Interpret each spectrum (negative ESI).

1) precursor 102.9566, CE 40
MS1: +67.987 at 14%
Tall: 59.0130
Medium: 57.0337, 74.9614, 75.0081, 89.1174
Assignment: Not annotated. RT = 10.0 min

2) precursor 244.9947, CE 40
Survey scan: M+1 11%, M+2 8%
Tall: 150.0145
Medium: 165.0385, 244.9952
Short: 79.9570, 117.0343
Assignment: C9H9O4S2-; most likely C9H10O4S2 as [M-H]-. No structure assigned. Likely class: Organic sulfuric acids and derivatives. RT = 10.1 min.
Chance of each structure for C9H10O4S2 [M-H]-: CSC=Cc1ccc(OS(=O)(=O)O)cc1 (in silico) 0.23; other 0.77
Fragment ions: 150.0145 = C8H6OS-•; 165.0385 = C9H9OS- (SO3 lost); 244.9952 = precursor

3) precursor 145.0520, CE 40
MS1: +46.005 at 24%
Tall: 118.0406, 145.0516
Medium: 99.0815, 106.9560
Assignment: C7H5N4-; most likely C7H6N4 as [M-H]-. No structure assigned. RT = 10.0 min.
Fragment ions: 118.0406 = C6H4N3- (HCN lost); 145.0516 = precursor

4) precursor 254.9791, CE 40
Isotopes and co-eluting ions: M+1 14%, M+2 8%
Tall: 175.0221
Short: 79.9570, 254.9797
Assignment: C10H7O4S2-; most likely C10H8O4S2 as [M-H]-. No structure assigned. Likely class: Naphthalenes. RT = 10.5 min.
Chance of each structure for C10H8O4S2 [M-H]-: 2-hydroxy-8-sulfanylnaphthalene-1-sulfonic acid, O=S(=O)(O)c1c(O)ccc2cccc(S)c12 0.06; O=S(=O)(O)Oc1ccc2ccc(S)cc2c1 (in silico) 0.05; naphthalen-1-ylsulfanyl hydrogen sulfate, O=S(=O)(O)OSc1cccc2ccccc12 0.03; other 0.86
Fragment ions: 175.0221 = C10H7OS- (SO3 lost); 254.9797 = precursor

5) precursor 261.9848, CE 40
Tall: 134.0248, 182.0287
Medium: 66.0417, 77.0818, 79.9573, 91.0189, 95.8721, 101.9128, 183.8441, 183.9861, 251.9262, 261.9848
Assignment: C8H8NO5S2-; most likely C8H9NO5S2 as [M-H]-. No structure assigned. Likely class: Organic sulfuric acids and derivatives. RT = 10.1 min.
Chance of each structure for C8H9NO5S2 [M-H]-: CSC(=N)c1ccc(OS(=O)(=O)O)cc1O (in silico) 0.15; other 0.85
Fragment ions: 134.0248 = C7H4NO2-; 182.0287 = C8H8NO2S- (SO3 lost); 261.9848 = precursor

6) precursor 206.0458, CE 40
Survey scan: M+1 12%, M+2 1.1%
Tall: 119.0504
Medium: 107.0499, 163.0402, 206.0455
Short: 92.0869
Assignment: The ion is C10H8NO4-. RT = 10.0 min.
Fragment ions: 107.0499 = C7H7O- (C3HNO3 lost); 119.0504 = C8H7O- (C2HNO3 lost); 163.0402 = C9H7O3- (HNCO lost); 206.0455 = precursor

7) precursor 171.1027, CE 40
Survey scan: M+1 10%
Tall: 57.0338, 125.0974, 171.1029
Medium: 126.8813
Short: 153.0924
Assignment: The ion is C9H15O3-. RT = 10.0 min.
Fragment ions: 57.0338 = C3H5O-; 125.0974 = C8H13O- (CH2O2 lost); 153.0924 = C9H13O2- (H2O lost); 171.1029 = precursor

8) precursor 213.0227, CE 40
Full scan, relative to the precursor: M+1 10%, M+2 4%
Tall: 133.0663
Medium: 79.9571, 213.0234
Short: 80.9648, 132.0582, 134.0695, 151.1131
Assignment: C9H9O4S-; most likely C9H10O4S as [M-H]-. No structure assigned. RT = 9.9 min.
Chance of each structure for C9H10O4S [M-H]-: (4-prop-1-enylphenyl) hydrogen sulfate, CC=Cc1ccc(OS(=O)(=O)O)cc1 (in silico) 0.13; other 0.87
Fragment ions: 133.0663 = C9H9O- (SO3 lost); 213.0234 = precursor

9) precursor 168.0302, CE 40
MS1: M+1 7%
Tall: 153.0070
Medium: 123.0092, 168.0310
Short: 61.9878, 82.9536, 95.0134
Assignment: C7H6NO4-; most likely C7H7NO4 as [M-H]-. No structure assigned. RT = 10.5 min.
Chance of each structure for C7H7NO4 [M-H]-: 2-Methoxy-4-nitrophenol, COc1cc([N+](=O)[O-])ccc1O 0.08; 2-Methoxy-5-nitrophenol, COc1ccc([N+](=O)[O-])cc1O 0.07; other 0.85

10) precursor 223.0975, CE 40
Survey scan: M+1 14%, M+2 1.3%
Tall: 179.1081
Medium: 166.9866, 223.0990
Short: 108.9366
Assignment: C12H15O4-; most likely C12H16O4 as [M-H]-. No structure assigned. RT = 10.5 min.
Chance of each structure for C12H16O4 [M-H]-: Olivetolcarboxylic acid, CCCCCc1cc(O)cc(O)c1C(=O)O 0.30; other 0.70
Fragment ions: 179.1081 = C11H15O2- (CO2 lost); 223.0990 = precursor

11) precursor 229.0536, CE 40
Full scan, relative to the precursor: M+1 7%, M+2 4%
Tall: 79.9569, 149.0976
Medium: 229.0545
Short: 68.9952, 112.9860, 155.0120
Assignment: C10H13O4S-; most likely C10H14O4S as [M-H]-. No structure assigned. Likely class: Organic sulfuric acids and derivatives. RT = 10.4 min.
Chance of each structure for C10H14O4S [M-H]-: thymol sulfate, Cc1ccc(C(C)C)c(OS(=O)(=O)O)c1 0.08; (2-methyl-5-propan-2-ylphenyl) hydrogen sulfate, Cc1ccc(C(C)C)cc1OS(=O)(=O)O 0.04; other 0.88
Fragment ions: 149.0976 = C10H13O- (SO3 lost); 229.0545 = precursor

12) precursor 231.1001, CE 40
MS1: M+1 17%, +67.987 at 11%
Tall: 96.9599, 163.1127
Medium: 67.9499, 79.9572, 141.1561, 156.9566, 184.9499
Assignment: No annotation. RT = 10.2 min

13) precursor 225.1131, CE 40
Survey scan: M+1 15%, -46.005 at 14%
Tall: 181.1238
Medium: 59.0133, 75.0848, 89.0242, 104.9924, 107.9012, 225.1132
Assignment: The ion is C12H17O4-. RT = 10.3 min.
Fragment ions: 59.0133 = C2H3O2-; 89.0242 = C3H5O3-; 181.1238 = C11H17O2- (CO2 lost); 225.1132 = precursor

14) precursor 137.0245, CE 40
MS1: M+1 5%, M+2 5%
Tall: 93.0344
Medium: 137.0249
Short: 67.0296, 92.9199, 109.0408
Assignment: C7H5O3-; most likely C7H6O3 as [M-H]-. No structure assigned. RT = 10.0 min.
Chance of each structure for C7H6O3 [M-H]-: Salicylic acid, O=C(O)c1ccccc1O 0.18; 4-Hydroxybenzoic acid, O=C(O)c1ccc(O)cc1 0.18; 3-hydroxybenzoic acid, O=C(O)c1cccc(O)c1 0.05; other 0.59
Fragment ions: 93.0344 = C6H5O- (CO2 lost); 137.0249 = precursor

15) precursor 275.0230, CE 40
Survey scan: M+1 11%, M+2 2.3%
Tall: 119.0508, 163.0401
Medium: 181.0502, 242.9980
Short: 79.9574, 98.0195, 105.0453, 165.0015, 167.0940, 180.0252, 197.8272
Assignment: C10H11O7S-; most likely C10H12O7S as [M-H]-. No structure assigned. Likely class: Benzene and substituted derivatives. RT = 10.3 min.
Fragment ions: 119.0508 = C8H7O-; 163.0401 = C9H7O3-; 165.0015 = C8H5O2S-; 181.0502 = C9H9O4- (CH2O3S lost)

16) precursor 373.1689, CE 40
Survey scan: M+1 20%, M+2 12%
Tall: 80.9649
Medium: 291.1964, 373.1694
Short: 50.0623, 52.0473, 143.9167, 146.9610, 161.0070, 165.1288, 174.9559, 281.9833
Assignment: Level 4: C18H30O6S | [M-H]-. RT = 10.5 min.
Fragment ions: 80.9649 = HO3S-; 291.1964 = C18H27O3- (H2O3S lost); 373.1694 = precursor

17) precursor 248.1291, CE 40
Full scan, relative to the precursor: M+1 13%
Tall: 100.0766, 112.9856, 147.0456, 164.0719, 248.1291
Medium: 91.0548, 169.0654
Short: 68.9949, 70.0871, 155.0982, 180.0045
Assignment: The ion is C14H18NO3-. Likely class: Carboxylic acids and derivatives. RT = 10.5 min.
Fragment ions: 91.0548 = C7H7-; 100.0766 = C5H10NO-; 147.0456 = C9H7O2-; 164.0719 = C9H10NO2- (C5H8O lost); 169.0654 = C12H9O- (C2H9NO2 lost); 248.1291 = precursor

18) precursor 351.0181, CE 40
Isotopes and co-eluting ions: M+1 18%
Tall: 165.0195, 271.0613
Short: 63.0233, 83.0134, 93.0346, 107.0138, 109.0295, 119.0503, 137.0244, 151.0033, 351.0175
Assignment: C15H11O8S-; most likely C15H12O8S as [M-H]-. No structure assigned. Likely class: Isoflavonoids. RT = 10.0 min.
Chance of each structure for C15H12O8S [M-H]-: O=C1c2c(O)cc(O)cc2OCC1c1ccc(OS(=O)(=O)O)cc1 (in silico) 0.09; O=C1c2c(O)cc(OS(=O)(=O)O)cc2OCC1c1ccc(O)cc1 (in silico) 0.05; other 0.86
Fragment ions: 119.0503 = C8H7O-; 137.0244 = C7H5O3-; 165.0195 = C8H5O4-; 271.0613 = C15H11O5- (SO3 lost); 351.0175 = precursor

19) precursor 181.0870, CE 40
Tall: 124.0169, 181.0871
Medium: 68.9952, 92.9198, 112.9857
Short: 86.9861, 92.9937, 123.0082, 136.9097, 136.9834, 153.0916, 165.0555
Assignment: C10H13O3-; most likely C10H14O3 as [M-H]-. No structure assigned. Likely class: Benzene and substituted derivatives. RT = 10.6 min.
Fragment ions: 124.0169 = C6H4O3-•; 181.0871 = precursor

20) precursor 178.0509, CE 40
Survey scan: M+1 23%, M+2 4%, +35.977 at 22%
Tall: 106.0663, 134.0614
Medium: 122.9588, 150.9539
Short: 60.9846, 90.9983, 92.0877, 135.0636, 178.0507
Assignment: C9H8NO3-; most likely C9H9NO3 as [M-H]-. No structure assigned. RT = 10.1 min.
Chance of each structure for C9H9NO3 [M-H]-: Hippuric acid, O=C(O)CNC(=O)c1ccccc1 0.17; other 0.83
Fragment ions: 106.0663 = C7H8N- (C2O3 lost); 134.0614 = C8H8NO- (CO2 lost); 178.0507 = precursor

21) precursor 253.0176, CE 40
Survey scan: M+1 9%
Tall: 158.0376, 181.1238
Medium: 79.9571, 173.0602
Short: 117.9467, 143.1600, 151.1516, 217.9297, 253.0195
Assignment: C11H9O5S-; most likely C11H10O5S as [M-H]-. No structure assigned. Likely class: Naphthalenes. RT = 10.1 min.
Fragment ions: 158.0376 = C10H6O2-•; 173.0602 = C11H9O2- (SO3 lost); 253.0195 = precursor

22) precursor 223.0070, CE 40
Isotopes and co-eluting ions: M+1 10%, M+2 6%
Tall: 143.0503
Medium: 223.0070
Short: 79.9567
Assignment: C10H7O4S-; most likely C10H8O4S as [M-H]-. No structure assigned. Likely class: Naphthalenes. RT = 10.0 min.
Chance of each structure for C10H8O4S [M-H]-: 2-naphthyl sulfate, O=S(=O)(O)Oc1ccc2ccccc2c1 0.19; naphthalen-1-yl hydrogen sulfate, O=S(=O)(O)Oc1cccc2ccccc12 0.09; other 0.72
Fragment ions: 143.0503 = C10H7O- (SO3 lost); 223.0070 = precursor

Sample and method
Source: Canis lupus familiaris
Instrument: Thermo Q Exactive Orbitrap
Sample: material: serum; chromatography: Reversed phase; ACE Excel 2 C18-PFP (100 x 2.1mm, 2um)
Title: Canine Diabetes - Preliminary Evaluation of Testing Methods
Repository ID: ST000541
